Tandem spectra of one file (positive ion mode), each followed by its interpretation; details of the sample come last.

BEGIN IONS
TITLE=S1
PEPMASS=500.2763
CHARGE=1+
67.055 33 C5H7+
79.055 32 C6H7+
81.070 25 C6H9+
91.055 33 C7H7+
93.070 32 C7H9+
95.086 25 C7H11+
105.070 22 C8H9+
126.022 41
359.258 100 C23H35O3+
464.282 91
END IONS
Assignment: lysophosphatidylethanolamine; LPE 20:5; C25H42NO7P; [M+H]+. Observed at 2.8 min.

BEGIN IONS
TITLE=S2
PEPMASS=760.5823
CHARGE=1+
60.081 5 C3H10N+
70.066 2
71.074 3
84.081 1
86.097 31 C5H12N+
98.985 3
104.107 2
125.000 20 C2H6O4P+
184.073 100 C5H15NO4P+
760.582 2 precursor
END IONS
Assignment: Level 3: PC 34:1 | C42H82NO8P | [M+H]+. Observed at 2.8 min.

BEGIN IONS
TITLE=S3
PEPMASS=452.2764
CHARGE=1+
55.055 11 C4H7+
62.061 22 C2H8NO+
67.055 8 C5H7+
69.071 16 C5H9+
81.070 10 C6H9+
83.086 11 C6H11+
95.086 9 C7H11+
280.263 9 C18H34NO+
311.258 100 C19H35O3+
434.266 7 C21H41NO6P+ (loss of H2O)
END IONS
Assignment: [M+H]+ of LPE 16:1, C21H42NO7P (rule-based lipid annotation). Observed at 2.8 min.

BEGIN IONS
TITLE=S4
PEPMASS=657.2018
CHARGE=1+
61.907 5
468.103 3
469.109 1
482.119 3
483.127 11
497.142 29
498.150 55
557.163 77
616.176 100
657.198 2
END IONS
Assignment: Not annotated. Observed at 2.8 min.

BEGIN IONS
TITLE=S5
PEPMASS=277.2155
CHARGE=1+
67.055 26 C5H7+
71.086 15 C5H11+
79.055 30 C6H7+
81.070 28 C6H9+
91.055 16 C7H7+
93.070 40 C7H9+
95.086 19 C7H11+
107.086 23 C8H11+
135.117 14 C10H15+
277.216 100 precursor
END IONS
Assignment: Ion formula C18H29O2+; adduct and structure open. Observed at 2.8 min.

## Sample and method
Organism: Golden Syrian hamster
Instrument: Q Exactive Plus
Study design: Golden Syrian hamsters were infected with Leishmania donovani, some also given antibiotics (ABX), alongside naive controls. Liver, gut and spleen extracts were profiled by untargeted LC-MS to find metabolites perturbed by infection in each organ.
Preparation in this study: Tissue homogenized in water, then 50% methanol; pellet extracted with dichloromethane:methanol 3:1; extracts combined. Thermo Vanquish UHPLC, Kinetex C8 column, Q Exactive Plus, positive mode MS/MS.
Material: liver
Treatment: no antibiotics
Method: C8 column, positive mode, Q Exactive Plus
Health: infected with Leishmania donovani
Study: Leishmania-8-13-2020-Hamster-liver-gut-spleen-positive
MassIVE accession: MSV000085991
